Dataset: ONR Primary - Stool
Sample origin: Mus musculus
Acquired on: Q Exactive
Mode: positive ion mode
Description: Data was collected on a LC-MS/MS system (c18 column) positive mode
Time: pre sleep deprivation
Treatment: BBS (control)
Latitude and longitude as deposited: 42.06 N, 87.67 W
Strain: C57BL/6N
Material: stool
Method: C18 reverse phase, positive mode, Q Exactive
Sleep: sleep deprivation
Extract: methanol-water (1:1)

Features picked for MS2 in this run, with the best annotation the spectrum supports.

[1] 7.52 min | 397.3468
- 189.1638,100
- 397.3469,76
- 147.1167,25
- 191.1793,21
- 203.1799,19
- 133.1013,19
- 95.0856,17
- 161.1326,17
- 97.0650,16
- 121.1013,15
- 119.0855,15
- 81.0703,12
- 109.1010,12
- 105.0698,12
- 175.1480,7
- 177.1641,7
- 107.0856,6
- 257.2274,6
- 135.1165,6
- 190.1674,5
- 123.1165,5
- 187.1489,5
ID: Composition C28H45O+; not identified further.
Annotated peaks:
  m/z 81.0703 C6H9+
  m/z 95.0856 C7H11+
  m/z 97.0650 C6H9O+
  m/z 105.0698 C8H9+
  m/z 107.0856 C8H11+
  m/z 109.1010 C8H13+
  m/z 119.0855 C9H11+
  m/z 121.1013 C9H13+
  m/z 123.1165 C9H15+
  m/z 133.1013 C10H13+
  m/z 135.1165 C10H15+
  m/z 147.1167 C11H15+
  m/z 161.1326 C12H17+
  m/z 175.1480 C13H19+
  m/z 177.1641 C13H21+
  m/z 187.1489 C14H19+
  m/z 189.1638 C14H21+
  m/z 191.1793 C14H23+
  m/z 203.1799 C15H23+
  m/z 257.2274 C19H29+
  m/z 397.3469 C28H45O+ precursor

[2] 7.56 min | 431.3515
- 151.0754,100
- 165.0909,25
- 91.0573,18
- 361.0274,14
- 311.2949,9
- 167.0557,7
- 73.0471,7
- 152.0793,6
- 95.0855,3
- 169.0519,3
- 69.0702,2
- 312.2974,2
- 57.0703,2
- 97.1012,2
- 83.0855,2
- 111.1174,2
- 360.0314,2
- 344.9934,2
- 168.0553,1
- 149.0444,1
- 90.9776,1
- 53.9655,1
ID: Composition C28H47O3+; not identified further.
Structure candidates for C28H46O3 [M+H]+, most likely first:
  0.07 Cc1c(O)cc2c(c1C)OC(C)(CCCC(C)CCCC(C)CCCC(C)C)CC2=O
  0.05 CC(=CCC1=C(O)C(C)=C(C)C(=O)C1=O)CCCC(C)CCCC(C)CCCC(C)C
  0.03 Cc1c(O)cc2c(c1C)OC(C)(CCCC(C)CCCC(C)CCC1OC1(C)C)CC2 (in silico)
  0.03 Cc1c(O)cc2c(c1C)OC(C)(CCCC(C)CCCC(C)CCCC(C)C=O)CC2 (in silico)
  0.82 none of these
Annotated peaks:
  m/z 151.0754 C9H11O2+
  m/z 165.0909 C10H13O2+
  m/z 311.2949 C20H39O2+

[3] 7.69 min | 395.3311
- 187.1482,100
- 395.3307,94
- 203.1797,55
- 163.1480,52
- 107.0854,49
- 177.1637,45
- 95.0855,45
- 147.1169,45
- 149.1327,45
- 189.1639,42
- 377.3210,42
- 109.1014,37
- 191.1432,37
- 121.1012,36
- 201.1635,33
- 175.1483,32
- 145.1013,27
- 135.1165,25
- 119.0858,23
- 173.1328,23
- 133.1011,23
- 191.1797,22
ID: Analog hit: 17(21)-Hopen-6-one | CC(C)C1=C2CCC3(C)C(CCC4C5(C)CCCC(C)(C)C5C(=O)CC43C)C2(C)CC1 | [M+H]+ | delta -30.0470 | -C2H6. Ion C28H43O+, neutral C28H42O. The formula is firmer than the structure.
Annotated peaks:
  m/z 95.0855 C7H11+
  m/z 107.0854 C8H11+
  m/z 109.1014 C8H13+
  m/z 119.0858 C9H11+
  m/z 121.1012 C9H13+
  m/z 133.1011 C10H13+
  m/z 135.1165 C10H15+
  m/z 145.1013 C11H13+
  m/z 147.1169 C11H15+
  m/z 149.1327 C11H17+
  m/z 163.1480 C12H19+
  m/z 173.1328 C13H17+
  m/z 175.1483 C13H19+
  m/z 177.1637 C13H21+
  m/z 187.1482 C14H19+
  m/z 189.1639 C14H21+
  m/z 191.1432 C13H19O+
  m/z 191.1797 C14H23+
  m/z 201.1635 C15H21+
  m/z 203.1797 C15H23+
  m/z 377.3210 C28H41+
  m/z 395.3307 C28H43O+ precursor

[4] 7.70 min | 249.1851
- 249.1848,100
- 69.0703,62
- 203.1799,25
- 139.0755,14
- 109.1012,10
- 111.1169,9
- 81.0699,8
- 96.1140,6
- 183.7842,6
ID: Composition C16H25O2+; not identified further.
Annotated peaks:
  m/z 69.0703 C5H9+
  m/z 81.0699 C6H9+
  m/z 109.1012 C8H13+
  m/z 111.1169 C8H15+
  m/z 139.0755 C8H11O2+
  m/z 203.1799 C15H23+
  m/z 249.1848 C16H25O2+ precursor

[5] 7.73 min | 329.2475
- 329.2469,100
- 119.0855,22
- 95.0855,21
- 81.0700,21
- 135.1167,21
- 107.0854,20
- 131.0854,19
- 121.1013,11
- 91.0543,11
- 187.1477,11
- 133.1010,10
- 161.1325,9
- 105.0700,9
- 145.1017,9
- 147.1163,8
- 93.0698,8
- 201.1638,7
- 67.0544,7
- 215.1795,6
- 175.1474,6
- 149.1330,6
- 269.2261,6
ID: Composition C22H33O2+; not identified further. Likely class: Fatty Acyls.
Annotated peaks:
  m/z 67.0544 C5H7+
  m/z 81.0700 C6H9+
  m/z 91.0543 C7H7+
  m/z 93.0698 C7H9+
  m/z 95.0855 C7H11+
  m/z 105.0700 C8H9+
  m/z 107.0854 C8H11+
  m/z 119.0855 C9H11+
  m/z 121.1013 C9H13+
  m/z 131.0854 C10H11+
  m/z 133.1010 C10H13+
  m/z 135.1167 C10H15+
  m/z 145.1017 C11H13+
  m/z 147.1163 C11H15+
  m/z 149.1330 C11H17+
  m/z 161.1325 C12H17+
  m/z 175.1474 C13H19+
  m/z 187.1477 C14H19+
  m/z 201.1638 C15H21+
  m/z 215.1795 C16H23+
  m/z 269.2261 C20H29+
  m/z 329.2469 C22H33O2+ precursor

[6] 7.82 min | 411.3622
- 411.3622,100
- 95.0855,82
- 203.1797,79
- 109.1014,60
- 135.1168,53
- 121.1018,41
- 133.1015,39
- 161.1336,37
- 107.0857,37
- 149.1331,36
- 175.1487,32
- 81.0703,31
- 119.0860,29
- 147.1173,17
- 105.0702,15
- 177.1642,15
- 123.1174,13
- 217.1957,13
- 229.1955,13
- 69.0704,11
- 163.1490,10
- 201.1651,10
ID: Composition C29H47O+; not identified further. Likely class: Prenol lipids.
Annotated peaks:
  m/z 69.0704 C5H9+
  m/z 81.0703 C6H9+
  m/z 95.0855 C7H11+
  m/z 105.0702 C8H9+
  m/z 107.0857 C8H11+
  m/z 109.1014 C8H13+
  m/z 119.0860 C9H11+
  m/z 121.1018 C9H13+
  m/z 123.1174 C9H15+
  m/z 133.1015 C10H13+
  m/z 135.1168 C10H15+
  m/z 147.1173 C11H15+
  m/z 149.1331 C11H17+
  m/z 163.1490 C12H19+
  m/z 175.1487 C13H19+
  m/z 177.1642 C13H21+
  m/z 203.1797 C15H23+
  m/z 217.1957 C16H25+
  m/z 229.1955 C17H25+
  m/z 411.3622 C29H47O+ precursor

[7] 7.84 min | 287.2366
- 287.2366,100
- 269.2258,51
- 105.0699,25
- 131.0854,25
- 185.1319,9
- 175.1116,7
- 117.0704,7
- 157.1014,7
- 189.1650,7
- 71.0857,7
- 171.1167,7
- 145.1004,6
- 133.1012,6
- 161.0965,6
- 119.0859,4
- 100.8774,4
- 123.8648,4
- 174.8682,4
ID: Composition C20H31O+; not identified further.
Annotated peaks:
  m/z 71.0857 C5H11+
  m/z 105.0699 C8H9+
  m/z 117.0704 C9H9+
  m/z 119.0859 C9H11+
  m/z 131.0854 C10H11+
  m/z 133.1012 C10H13+
  m/z 145.1004 C11H13+
  m/z 157.1014 C12H13+
  m/z 161.0965 C11H13O+
  m/z 171.1167 C13H15+
  m/z 175.1116 C12H15O+
  m/z 185.1319 C14H17+
  m/z 269.2258 C20H29+
  m/z 287.2366 C20H31O+ precursor

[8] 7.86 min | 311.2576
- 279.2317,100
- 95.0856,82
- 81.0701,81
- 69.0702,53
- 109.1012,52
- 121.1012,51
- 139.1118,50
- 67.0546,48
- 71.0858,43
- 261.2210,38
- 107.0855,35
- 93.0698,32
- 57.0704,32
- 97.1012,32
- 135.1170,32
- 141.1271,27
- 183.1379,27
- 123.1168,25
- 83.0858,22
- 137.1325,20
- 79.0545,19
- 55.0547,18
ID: Composition C19H35O3+; not identified further. Likely class: Fatty Acyls.
Annotated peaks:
  m/z 55.0547 C4H7+
  m/z 57.0704 C4H9+
  m/z 67.0546 C5H7+
  m/z 69.0702 C5H9+
  m/z 71.0858 C5H11+
  m/z 79.0545 C6H7+
  m/z 81.0701 C6H9+
  m/z 83.0858 C6H11+
  m/z 93.0698 C7H9+
  m/z 95.0856 C7H11+
  m/z 97.1012 C7H13+
  m/z 107.0855 C8H11+
  m/z 109.1012 C8H13+
  m/z 121.1012 C9H13+
  m/z 123.1168 C9H15+
  m/z 135.1170 C10H15+
  m/z 137.1325 C10H17+
  m/z 139.1118 C9H15O+
  m/z 141.1271 C9H17O+
  m/z 183.1379 C11H19O2+
  m/z 261.2210 C18H29O+
  m/z 279.2317 C18H31O2+
